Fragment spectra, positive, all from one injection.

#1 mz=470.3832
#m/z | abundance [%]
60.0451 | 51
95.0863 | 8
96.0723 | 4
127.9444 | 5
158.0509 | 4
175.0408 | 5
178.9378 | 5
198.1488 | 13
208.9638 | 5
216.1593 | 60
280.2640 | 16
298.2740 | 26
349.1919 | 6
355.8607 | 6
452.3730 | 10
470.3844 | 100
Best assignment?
Ion formula probably C27H52NO5+. (p = 0.57). Retention time: 11.8 min.
Annotated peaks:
60.0451 = C2H6NO+
95.0863 = C7H11+
198.1488 = C11H20NO2+
216.1593 = C11H22NO3+
280.2640 = C18H34NO+
298.2740 = C18H36NO2+
452.3730 = C27H50NO4+ (H2O lost)
470.3844 = C27H52NO5+ precursor

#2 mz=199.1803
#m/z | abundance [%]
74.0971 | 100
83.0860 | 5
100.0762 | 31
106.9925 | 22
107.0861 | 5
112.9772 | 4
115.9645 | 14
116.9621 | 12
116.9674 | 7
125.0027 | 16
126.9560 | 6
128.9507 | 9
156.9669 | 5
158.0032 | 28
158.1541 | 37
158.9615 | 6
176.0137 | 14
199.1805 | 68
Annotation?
Composition C11H23N2O+; not identified further. (p = 0.99). Retention time: 11.9 min.
Annotated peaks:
74.0971 = C4H12N+
83.0860 = C6H11+
100.0762 = C5H10NO+ (C6H13N lost)
107.0861 = C8H11+ (C3H12N2O lost)
158.1541 = C9H20NO+ (C2H3N lost)
199.1805 = C11H23N2O+ precursor

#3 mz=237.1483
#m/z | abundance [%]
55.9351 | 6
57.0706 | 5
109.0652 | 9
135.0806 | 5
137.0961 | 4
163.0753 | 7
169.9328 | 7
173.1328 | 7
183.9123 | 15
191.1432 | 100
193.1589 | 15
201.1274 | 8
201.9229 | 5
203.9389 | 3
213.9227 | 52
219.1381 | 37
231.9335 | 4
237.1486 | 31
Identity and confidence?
Ion C14H21O3+, likely [M+H]+ of C14H20O3; structure open. (p = 0.90). Retention time: 12.0 min.
Annotated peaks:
57.0706 = C4H9+
109.0652 = C7H9O+
135.0806 = C9H11O+
163.0753 = C10H11O2+ (C4H10O lost)
173.1328 = C13H17+ (CH2O2 + H2O lost)
191.1432 = C13H19O+ (CH2O2 lost)
193.1589 = C13H21O+ (CO2 lost)
201.1274 = C14H17O+ (2 H2O lost)
219.1381 = C14H19O2+ (H2O lost)
237.1486 = C14H21O3+ precursor

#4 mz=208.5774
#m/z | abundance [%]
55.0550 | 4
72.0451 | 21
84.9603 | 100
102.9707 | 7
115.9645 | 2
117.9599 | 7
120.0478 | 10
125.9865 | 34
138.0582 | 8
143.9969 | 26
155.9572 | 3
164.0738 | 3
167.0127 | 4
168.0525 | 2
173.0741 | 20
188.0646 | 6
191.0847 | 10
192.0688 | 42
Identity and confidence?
Unassigned. Retention time: 12.0 min.

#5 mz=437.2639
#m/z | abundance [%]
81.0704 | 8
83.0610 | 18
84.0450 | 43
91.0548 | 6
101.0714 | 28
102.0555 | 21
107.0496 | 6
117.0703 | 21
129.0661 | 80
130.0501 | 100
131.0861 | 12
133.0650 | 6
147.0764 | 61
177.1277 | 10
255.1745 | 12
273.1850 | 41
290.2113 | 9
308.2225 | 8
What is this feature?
Ion C23H37N2O6+, likely [M+H]+ of C23H36N2O6; structure open. Likely class: Carboxylic acids and derivatives. (p = 0.76). Retention time: 12.0 min.
Annotated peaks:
81.0704 = C6H9+
83.0610 = C4H7N2+
84.0450 = C4H6NO+
91.0548 = C7H7+
101.0714 = C4H9N2O+
102.0555 = C4H8NO2+
107.0496 = C7H7O+
117.0703 = C9H9+
129.0661 = C5H9N2O2+
130.0501 = C5H8NO3+
131.0861 = C10H11+
133.0650 = C9H9O+
147.0764 = C5H11N2O3+
177.1277 = C12H17O+
255.1745 = C18H23O+
273.1850 = C18H25O2+
290.2113 = C18H28NO2+
308.2225 = C18H30NO3+

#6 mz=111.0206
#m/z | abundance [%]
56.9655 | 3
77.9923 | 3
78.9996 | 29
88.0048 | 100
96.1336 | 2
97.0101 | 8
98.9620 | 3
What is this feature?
No confident match or formula. Retention time: 12.0 min.

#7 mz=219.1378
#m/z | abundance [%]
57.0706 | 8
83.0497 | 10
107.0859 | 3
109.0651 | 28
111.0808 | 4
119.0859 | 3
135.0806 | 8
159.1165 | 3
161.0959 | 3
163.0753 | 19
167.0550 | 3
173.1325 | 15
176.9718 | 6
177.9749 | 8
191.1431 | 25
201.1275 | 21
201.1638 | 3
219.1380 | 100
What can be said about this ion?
Composition C14H19O2+; not identified further. (p = 1.00). Retention time: 12.0 min.
Annotated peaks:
57.0706 = C4H9+
83.0497 = C5H7O+
107.0859 = C8H11+
109.0651 = C7H9O+
111.0808 = C7H11O+
119.0859 = C9H11+
135.0806 = C9H11O+ (C5H8O lost)
159.1165 = C12H15+ (C2H4O2 lost)
161.0959 = C11H13O+ (C3H6O lost)
163.0753 = C10H11O2+ (C4H8 lost)
173.1325 = C13H17+ (CH2O2 lost)
191.1431 = C13H19O+ (CO lost)
201.1275 = C14H17O+ (H2O lost)
219.1380 = C14H19O2+ precursor

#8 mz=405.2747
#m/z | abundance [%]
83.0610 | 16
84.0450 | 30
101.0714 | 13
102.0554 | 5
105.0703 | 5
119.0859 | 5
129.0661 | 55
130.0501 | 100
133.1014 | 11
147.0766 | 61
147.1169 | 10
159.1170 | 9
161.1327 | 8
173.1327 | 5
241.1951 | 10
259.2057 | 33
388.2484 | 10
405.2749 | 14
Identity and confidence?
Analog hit: FA 20:4 amide of glutamine | [M+H]+ | delta -28.0313 | -C2H4. Likely C23H36N2O4, observed as [M+H]+. Most simply C2H4 fewer (chain two carbons shorter), position undetermined. The link is tentative. Retention time: 12.1 min.
Annotated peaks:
83.0610 = C4H7N2+
84.0450 = C4H6NO+
101.0714 = C4H9N2O+
102.0554 = C4H8NO2+
105.0703 = C8H9+
119.0859 = C9H11+
129.0661 = C5H9N2O2+
130.0501 = C5H8NO3+
133.1014 = C10H13+
147.0766 = C5H11N2O3+
147.1169 = C11H15+
159.1170 = C12H15+
161.1327 = C12H17+
173.1327 = C13H17+
241.1951 = C18H25+
259.2057 = C18H27O+
405.2749 = C23H37N2O4+ precursor

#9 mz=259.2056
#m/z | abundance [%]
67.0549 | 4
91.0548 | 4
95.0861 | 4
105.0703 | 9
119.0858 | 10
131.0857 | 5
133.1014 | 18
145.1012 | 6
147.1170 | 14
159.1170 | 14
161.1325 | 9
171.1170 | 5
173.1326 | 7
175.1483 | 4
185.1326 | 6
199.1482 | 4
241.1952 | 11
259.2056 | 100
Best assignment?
Composition C18H27O+; not identified further. (p = 1.00). Retention time: 12.1 min.
Annotated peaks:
67.0549 = C5H7+
91.0548 = C7H7+
95.0861 = C7H11+
105.0703 = C8H9+
119.0858 = C9H11+
131.0857 = C10H11+
133.1014 = C10H13+
145.1012 = C11H13+
147.1170 = C11H15+
159.1170 = C12H15+
161.1325 = C12H17+ (C6H10O lost)
171.1170 = C13H15+ (C5H12O lost)
173.1326 = C13H17+ (C5H10O lost)
175.1483 = C13H19+ (C5H8O lost)
185.1326 = C14H17+ (C4H10O lost)
199.1482 = C15H19+ (C3H8O lost)
241.1952 = C18H25+ (H2O lost)
259.2056 = C18H27O+ precursor

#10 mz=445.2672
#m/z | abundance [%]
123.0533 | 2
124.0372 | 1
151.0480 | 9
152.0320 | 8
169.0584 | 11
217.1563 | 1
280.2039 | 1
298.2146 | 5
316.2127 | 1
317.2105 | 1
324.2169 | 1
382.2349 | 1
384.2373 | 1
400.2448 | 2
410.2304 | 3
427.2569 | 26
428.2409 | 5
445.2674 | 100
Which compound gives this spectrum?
Ion C23H38N2NaO5+, likely [M+Na]+ of C23H38N2O5; structure open. Likely class: Carboxylic acids and derivatives. (p = 0.99). Retention time: 12.1 min.
Annotated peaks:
123.0533 = C4H8N2NaO+
151.0480 = C5H8N2NaO2+
152.0320 = C5H7NNaO3+
169.0584 = C5H10N2NaO3+
298.2146 = C18H29NNaO+
317.2105 = C18H30NaO3+
427.2569 = C23H36N2NaO4+ (H2O lost)
428.2409 = C23H35NNaO5+ (NH3 lost)
445.2674 = C23H38N2NaO5+ precursor

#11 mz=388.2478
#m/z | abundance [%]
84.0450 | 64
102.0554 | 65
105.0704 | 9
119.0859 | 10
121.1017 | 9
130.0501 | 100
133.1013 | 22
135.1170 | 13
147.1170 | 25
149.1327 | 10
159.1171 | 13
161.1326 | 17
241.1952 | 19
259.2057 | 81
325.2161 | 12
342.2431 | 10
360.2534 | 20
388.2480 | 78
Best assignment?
Composition C23H34NO4+; not identified further. Likely class: Carboxylic acids and derivatives. (p = 0.99). Retention time: 12.1 min.
Annotated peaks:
84.0450 = C4H6NO+
102.0554 = C4H8NO2+
105.0704 = C8H9+
119.0859 = C9H11+
121.1017 = C9H13+
130.0501 = C5H8NO3+
133.1013 = C10H13+
135.1170 = C10H15+
147.1170 = C11H15+
149.1327 = C11H17+
159.1171 = C12H15+
161.1326 = C12H17+
241.1952 = C18H25+
259.2057 = C18H27O+
325.2161 = C22H29O2+ (CH5NO2 lost)
342.2431 = C22H32NO2+ (CH2O2 lost)
360.2534 = C22H34NO3+ (CO lost)
388.2480 = C23H34NO4+ precursor

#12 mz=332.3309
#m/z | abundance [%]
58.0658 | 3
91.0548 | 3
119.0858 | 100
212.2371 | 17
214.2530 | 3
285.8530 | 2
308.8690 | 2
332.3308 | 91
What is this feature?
Composition C23H42N+; not identified further. Likely class: Benzene and substituted derivatives. (p = 1.00). Retention time: 12.1 min.
Annotated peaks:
119.0858 = C9H11+
212.2371 = C14H30N+
332.3308 = C23H42N+ precursor

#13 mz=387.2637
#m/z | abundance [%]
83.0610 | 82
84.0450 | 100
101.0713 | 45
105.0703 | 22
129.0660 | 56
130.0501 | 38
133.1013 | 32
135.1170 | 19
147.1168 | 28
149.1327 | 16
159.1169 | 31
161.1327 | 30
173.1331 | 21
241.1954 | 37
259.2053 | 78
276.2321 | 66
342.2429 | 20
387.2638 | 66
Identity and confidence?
Ion formula probably C23H35N2O3+. (p = 0.63). Retention time: 12.1 min.
Annotated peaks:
83.0610 = C4H7N2+
84.0450 = C4H6NO+
101.0713 = C4H9N2O+
105.0703 = C8H9+
129.0660 = C5H9N2O2+
130.0501 = C5H8NO3+
133.1013 = C10H13+
135.1170 = C10H15+
147.1168 = C11H15+
149.1327 = C11H17+
159.1169 = C12H15+
161.1327 = C12H17+
173.1331 = C13H17+
241.1954 = C18H25+
259.2053 = C18H27O+
276.2321 = C18H30NO+
342.2429 = C22H32NO2+ (CH3NO lost)
387.2638 = C23H35N2O3+ precursor

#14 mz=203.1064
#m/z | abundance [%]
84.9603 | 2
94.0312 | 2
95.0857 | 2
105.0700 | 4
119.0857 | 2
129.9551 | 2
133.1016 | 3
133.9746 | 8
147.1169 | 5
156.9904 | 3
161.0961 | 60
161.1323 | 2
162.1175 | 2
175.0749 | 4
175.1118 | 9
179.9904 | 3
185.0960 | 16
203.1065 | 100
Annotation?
Composition C13H15O2+; not identified further. (p = 1.00). Retention time: 12.3 min.
Annotated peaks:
105.0700 = C8H9+ (C5H6O2 lost)
119.0857 = C9H11+ (C4H4O2 lost)
133.1016 = C10H13+ (C3H2O2 lost)
147.1169 = C11H15+ (C2O2 lost)
161.0961 = C11H13O+ (C2H2O lost)
175.0749 = C11H11O2+ (C2H4 lost)
175.1118 = C12H15O+ (CO lost)
185.0960 = C13H13O+ (H2O lost)
203.1065 = C13H15O2+ precursor

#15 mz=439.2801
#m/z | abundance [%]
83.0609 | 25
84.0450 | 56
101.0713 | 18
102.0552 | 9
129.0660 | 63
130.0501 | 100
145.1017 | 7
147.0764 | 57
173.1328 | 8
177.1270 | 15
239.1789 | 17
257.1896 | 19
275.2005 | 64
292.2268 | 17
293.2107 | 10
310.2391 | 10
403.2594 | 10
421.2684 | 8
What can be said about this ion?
Composition C23H39N2O6+; not identified further. Likely class: Carboxylic acids and derivatives. (p = 0.96). Retention time: 12.3 min.
Annotated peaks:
83.0609 = C4H7N2+
84.0450 = C4H6NO+
101.0713 = C4H9N2O+
102.0552 = C4H8NO2+
129.0660 = C5H9N2O2+
130.0501 = C5H8NO3+
145.1017 = C11H13+
147.0764 = C5H11N2O3+
173.1328 = C13H17+
177.1270 = C12H17O+
257.1896 = C18H25O+
275.2005 = C18H27O2+
292.2268 = C18H30NO2+
293.2107 = C18H29O3+
310.2391 = C18H32NO3+
403.2594 = C23H35N2O4+ (2 H2O lost)

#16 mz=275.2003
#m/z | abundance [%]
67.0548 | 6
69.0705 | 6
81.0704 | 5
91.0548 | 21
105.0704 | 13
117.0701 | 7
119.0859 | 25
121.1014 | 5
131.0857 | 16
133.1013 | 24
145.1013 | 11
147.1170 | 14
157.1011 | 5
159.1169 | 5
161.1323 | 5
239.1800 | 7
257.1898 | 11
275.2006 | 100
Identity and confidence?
Composition C18H27O2+; not identified further. (p = 1.00) May be an in-source fragment of scan 15. Retention time: 12.3 min.
Annotated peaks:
67.0548 = C5H7+
69.0705 = C5H9+
81.0704 = C6H9+
91.0548 = C7H7+
105.0704 = C8H9+
117.0701 = C9H9+
119.0859 = C9H11+
121.1014 = C9H13+
131.0857 = C10H11+
133.1013 = C10H13+
145.1013 = C11H13+
147.1170 = C11H15+
157.1011 = C12H13+
159.1169 = C12H15+
161.1323 = C12H17+
239.1800 = C18H23+ (2 H2O lost)
257.1898 = C18H25O+ (H2O lost)
275.2006 = C18H27O2+ precursor

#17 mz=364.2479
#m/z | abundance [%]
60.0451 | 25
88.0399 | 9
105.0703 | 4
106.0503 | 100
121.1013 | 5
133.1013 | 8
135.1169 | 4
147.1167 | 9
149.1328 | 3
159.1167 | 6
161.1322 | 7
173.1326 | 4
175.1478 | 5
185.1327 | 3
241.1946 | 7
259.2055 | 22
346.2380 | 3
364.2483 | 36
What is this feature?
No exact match. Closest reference: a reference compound, CCCCCCCCCCCC(=O)NC(CO)C(=O)O ([M+H]+ 288.2169), shifted by +76.0313 (+C6H4). So [M+H]+ of C21H33NO4. The scaffold is a hypothesis. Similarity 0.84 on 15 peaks. Retention time: 12.3 min.
Annotated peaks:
60.0451 = C2H6NO+
88.0399 = C3H6NO2+
105.0703 = C8H9+
106.0503 = C3H8NO3+
121.1013 = C9H13+
133.1013 = C10H13+
135.1169 = C10H15+
147.1167 = C11H15+
159.1167 = C12H15+
161.1322 = C12H17+
173.1326 = C13H17+
185.1327 = C14H17+
259.2055 = C18H27O+
346.2380 = C21H32NO3+ (H2O lost)
364.2483 = C21H34NO4+ precursor

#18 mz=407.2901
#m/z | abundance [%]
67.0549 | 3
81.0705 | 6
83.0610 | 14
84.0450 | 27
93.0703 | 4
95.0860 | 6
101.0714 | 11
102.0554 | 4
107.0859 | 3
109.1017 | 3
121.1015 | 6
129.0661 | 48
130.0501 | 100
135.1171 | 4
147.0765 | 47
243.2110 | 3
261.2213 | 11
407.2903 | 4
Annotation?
[M+H]+ of FA 18:3 amide of glutamine, C23H38N2O4; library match, given at the level the spectrum supports. Retention time: 12.4 min.
Annotated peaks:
81.0705 = C6H9+
83.0610 = C4H7N2+
84.0450 = C4H6NO+
93.0703 = C7H9+
95.0860 = C7H11+
101.0714 = C4H9N2O+
102.0554 = C4H8NO2+
107.0859 = C8H11+
109.1017 = C8H13+
121.1015 = C9H13+
129.0661 = C5H9N2O2+
130.0501 = C5H8NO3+
135.1171 = C10H15+
147.0765 = C5H11N2O3+
243.2110 = C18H27+
261.2213 = C18H29O+
407.2903 = C23H39N2O4+ precursor

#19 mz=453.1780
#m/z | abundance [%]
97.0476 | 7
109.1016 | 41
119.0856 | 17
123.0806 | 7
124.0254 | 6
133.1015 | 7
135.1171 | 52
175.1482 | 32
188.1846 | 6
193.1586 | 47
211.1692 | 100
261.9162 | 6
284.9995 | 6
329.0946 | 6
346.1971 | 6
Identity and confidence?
Ion C19H33O10S+, likely [M+H]+ of C19H32O10S; structure open. Likely class: Fatty Acyls. (p = 0.97). Retention time: 12.4 min.
Annotated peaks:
109.1016 = C8H13+
119.0856 = C9H11+
123.0806 = C8H11O+
133.1015 = C10H13+
135.1171 = C10H15+
175.1482 = C13H19+
193.1586 = C13H21O+
211.1692 = C13H23O2+
Ranked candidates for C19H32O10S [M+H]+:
CC1=CC(=O)CC(C)(C)C1CCC(C)OC1OC(COS(=O)(=O)O)C(O)C(O)C1O 0.11
CC1=CC(=O)CC(C)(C)C1CCC(C)OC1OC(CO)C(O)C(OS(=O)(=O)O)C1O (in silico) 0.07
not listed 0.82

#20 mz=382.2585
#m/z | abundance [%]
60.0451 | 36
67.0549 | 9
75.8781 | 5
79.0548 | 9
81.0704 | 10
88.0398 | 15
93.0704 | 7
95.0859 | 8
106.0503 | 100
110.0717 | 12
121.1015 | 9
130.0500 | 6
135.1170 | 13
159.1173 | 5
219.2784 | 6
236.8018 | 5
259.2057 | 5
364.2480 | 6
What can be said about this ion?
Ion C21H36NO5+, likely [M+H]+ of C21H35NO5; structure open. (p = 0.91). Retention time: 12.4 min.
Annotated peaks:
60.0451 = C2H6NO+
67.0549 = C5H7+
79.0548 = C6H7+
81.0704 = C6H9+
88.0398 = C3H6NO2+
93.0704 = C7H9+
95.0859 = C7H11+
106.0503 = C3H8NO3+
121.1015 = C9H13+
130.0500 = C5H8NO3+
135.1170 = C10H15+
159.1173 = C12H15+
259.2057 = C18H27O+
364.2480 = C21H34NO4+ (H2O lost)

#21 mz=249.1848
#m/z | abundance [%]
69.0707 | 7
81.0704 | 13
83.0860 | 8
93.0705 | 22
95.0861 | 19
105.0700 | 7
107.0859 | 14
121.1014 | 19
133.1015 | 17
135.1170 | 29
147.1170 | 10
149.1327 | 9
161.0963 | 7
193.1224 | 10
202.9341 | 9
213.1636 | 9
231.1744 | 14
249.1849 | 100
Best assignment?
Composition C16H25O2+; not identified further. (p = 1.00). Retention time: 12.5 min.
Annotated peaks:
69.0707 = C5H9+
81.0704 = C6H9+
83.0860 = C6H11+
93.0705 = C7H9+
95.0861 = C7H11+
105.0700 = C8H9+
107.0859 = C8H11+
121.1014 = C9H13+
133.1015 = C10H13+
135.1170 = C10H15+
147.1170 = C11H15+
149.1327 = C11H17+
161.0963 = C11H13O+ (C5H12O lost)
193.1224 = C12H17O2+ (C4H8 lost)
213.1636 = C16H21+ (2 H2O lost)
231.1744 = C16H23O+ (H2O lost)
249.1849 = C16H25O2+ precursor

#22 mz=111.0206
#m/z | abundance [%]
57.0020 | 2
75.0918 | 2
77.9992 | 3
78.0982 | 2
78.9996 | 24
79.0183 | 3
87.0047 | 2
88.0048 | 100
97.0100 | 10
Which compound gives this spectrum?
No confident match or formula. Retention time: 12.5 min.

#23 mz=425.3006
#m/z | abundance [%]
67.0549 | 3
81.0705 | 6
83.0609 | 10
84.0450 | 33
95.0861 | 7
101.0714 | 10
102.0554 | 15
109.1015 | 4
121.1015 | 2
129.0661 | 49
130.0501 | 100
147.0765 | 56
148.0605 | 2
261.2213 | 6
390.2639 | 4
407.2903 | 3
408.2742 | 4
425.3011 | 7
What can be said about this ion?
Ion C23H41N2O5+, likely [M+H]+ of C23H40N2O5; structure open. Likely class: Carboxylic acids and derivatives. (p = 0.90). Retention time: 12.5 min.
Annotated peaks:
81.0705 = C6H9+
83.0609 = C4H7N2+
84.0450 = C4H6NO+
95.0861 = C7H11+
101.0714 = C4H9N2O+
102.0554 = C4H8NO2+
129.0661 = C5H9N2O2+
130.0501 = C5H8NO3+
147.0765 = C5H11N2O3+
261.2213 = C18H29O+
425.3011 = C23H41N2O5+ precursor

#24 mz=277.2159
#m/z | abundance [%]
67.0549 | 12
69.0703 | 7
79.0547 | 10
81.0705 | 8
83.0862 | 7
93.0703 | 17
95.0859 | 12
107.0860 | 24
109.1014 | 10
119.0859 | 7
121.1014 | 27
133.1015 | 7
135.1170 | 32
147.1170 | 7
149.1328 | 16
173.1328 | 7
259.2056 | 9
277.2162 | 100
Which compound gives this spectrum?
Composition C18H29O2+; not identified further. (p = 1.00). Retention time: 12.6 min.
Annotated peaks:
67.0549 = C5H7+
69.0703 = C5H9+
79.0547 = C6H7+
81.0705 = C6H9+
83.0862 = C6H11+
93.0703 = C7H9+
95.0859 = C7H11+
107.0860 = C8H11+
109.1014 = C8H13+
119.0859 = C9H11+
121.1014 = C9H13+
133.1015 = C10H13+
135.1170 = C10H15+
147.1170 = C11H15+
149.1328 = C11H17+
173.1328 = C13H17+
259.2056 = C18H27O+ (H2O lost)
277.2162 = C18H29O2+ precursor

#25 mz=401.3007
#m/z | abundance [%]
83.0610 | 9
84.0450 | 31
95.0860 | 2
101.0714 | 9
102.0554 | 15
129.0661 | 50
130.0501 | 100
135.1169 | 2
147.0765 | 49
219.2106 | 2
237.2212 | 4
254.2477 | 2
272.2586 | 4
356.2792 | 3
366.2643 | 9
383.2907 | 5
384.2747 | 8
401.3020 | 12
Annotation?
Ion C21H41N2O5+, likely [M+H]+ of C21H40N2O5; structure open. Likely class: Carboxylic acids and derivatives. (p = 0.99). Retention time: 12.6 min.
Annotated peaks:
83.0610 = C4H7N2+
84.0450 = C4H6NO+
101.0714 = C4H9N2O+
102.0554 = C4H8NO2+
129.0661 = C5H9N2O2+
130.0501 = C5H8NO3+
147.0765 = C5H11N2O3+
272.2586 = C16H34NO2+
366.2643 = C21H36NO4+ (H2O + NH3 lost)
383.2907 = C21H39N2O4+ (H2O lost)
384.2747 = C21H38NO5+ (NH3 lost)
401.3020 = C21H41N2O5+ precursor
Ranked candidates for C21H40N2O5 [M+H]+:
CCCCCCCCC(O)CCCCCCC(=O)NC(CCC(N)=O)C(=O)O (in silico) 0.09
3-hydroxyhexadecanoyl glutamine, CCCCCCCCCCCCCC(O)CC(=O)NC(CCC(N)=O)C(=O)O (in silico) 0.07
NC(=O)CCC(NC(=O)CCCCCCCCCCCCCCCO)C(=O)O (in silico) 0.05
not listed 0.79

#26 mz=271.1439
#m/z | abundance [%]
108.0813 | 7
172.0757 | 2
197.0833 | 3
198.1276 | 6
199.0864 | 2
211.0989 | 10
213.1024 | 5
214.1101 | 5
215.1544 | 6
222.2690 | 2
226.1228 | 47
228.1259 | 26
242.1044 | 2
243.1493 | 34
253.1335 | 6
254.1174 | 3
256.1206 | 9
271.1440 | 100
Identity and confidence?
Ion C16H19N2O2+, likely [M+H]+ of C16H18N2O2; structure open. (p = 0.91). Retention time: 12.7 min.
Annotated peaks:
108.0813 = C7H10N+
172.0757 = C11H10NO+ (C5H9NO lost)
198.1276 = C14H16N+ (C2H3NO2 lost)
199.0864 = C12H11N2O+ (C4H8O lost)
211.0989 = C14H13NO+•
213.1024 = C13H13N2O+ (C3H6O lost)
214.1101 = C13H14N2O+•
215.1544 = C14H19N2+ (C2O2 lost)
226.1228 = C15H16NO+ (CH3NO lost)
228.1259 = C14H16N2O+•
243.1493 = C15H19N2O+ (CO lost)
253.1335 = C16H17N2O+ (H2O lost)
254.1174 = C16H16NO2+ (NH3 lost)
256.1206 = C15H16N2O2+•
271.1440 = C16H19N2O2+ precursor

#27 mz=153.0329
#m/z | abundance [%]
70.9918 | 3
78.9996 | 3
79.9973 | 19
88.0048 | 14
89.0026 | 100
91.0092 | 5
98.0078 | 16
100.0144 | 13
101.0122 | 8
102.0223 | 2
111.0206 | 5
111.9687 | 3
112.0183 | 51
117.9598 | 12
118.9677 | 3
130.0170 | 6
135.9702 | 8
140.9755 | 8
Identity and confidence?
Not annotated. Retention time: 12.8 min.

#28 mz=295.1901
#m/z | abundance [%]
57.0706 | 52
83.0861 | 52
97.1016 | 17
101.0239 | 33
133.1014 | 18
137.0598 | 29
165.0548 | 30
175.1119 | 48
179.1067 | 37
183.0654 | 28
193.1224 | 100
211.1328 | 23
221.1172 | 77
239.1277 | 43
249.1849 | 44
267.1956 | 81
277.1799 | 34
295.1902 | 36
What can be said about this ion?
Composition C17H27O4+; not identified further. (p = 0.99). Retention time: 13.0 min.
Annotated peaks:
57.0706 = C4H9+
83.0861 = C6H11+
97.1016 = C7H13+
101.0239 = C4H5O3+
133.1014 = C10H13+
137.0598 = C8H9O2+
165.0548 = C9H9O3+
175.1119 = C12H15O+
179.1067 = C11H15O2+
183.0654 = C9H11O4+
193.1224 = C12H17O2+
211.1328 = C12H19O3+ (C5H8O lost)
221.1172 = C13H17O3+ (C4H10O lost)
239.1277 = C13H19O4+ (C4H8 lost)
249.1849 = C16H25O2+ (CH2O2 lost)
267.1956 = C16H27O3+ (CO lost)
277.1799 = C17H25O3+ (H2O lost)
295.1902 = C17H27O4+ precursor

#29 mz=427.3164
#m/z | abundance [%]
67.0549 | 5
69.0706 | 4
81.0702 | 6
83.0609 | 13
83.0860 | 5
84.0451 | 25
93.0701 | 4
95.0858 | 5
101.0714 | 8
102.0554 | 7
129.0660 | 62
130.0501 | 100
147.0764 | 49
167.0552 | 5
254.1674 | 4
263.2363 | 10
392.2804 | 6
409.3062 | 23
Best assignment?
Ion C23H43N2O5+, likely [M+H]+ of C23H42N2O5; structure open. Likely class: Carboxylic acids and derivatives. (p = 0.95). Retention time: 13.0 min.
Annotated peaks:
67.0549 = C5H7+
69.0706 = C5H9+
81.0702 = C6H9+
83.0609 = C4H7N2+
83.0860 = C6H11+
84.0451 = C4H6NO+
93.0701 = C7H9+
95.0858 = C7H11+
101.0714 = C4H9N2O+
102.0554 = C4H8NO2+
129.0660 = C5H9N2O2+
130.0501 = C5H8NO3+
147.0764 = C5H11N2O3+
392.2804 = C23H38NO4+ (H2O + NH3 lost)
409.3062 = C23H41N2O4+ (H2O lost)

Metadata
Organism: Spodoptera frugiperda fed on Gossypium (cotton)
Acquired on: Q Exactive
Preparation in this study: C18 reversed-phase UPLC on a Thermo Q Exactive, positive polarity, data-dependent MS/MS.
Material: larval midgut content
Method: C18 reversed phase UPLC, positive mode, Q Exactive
Project: Massive Cotton pos gutcontent faeces
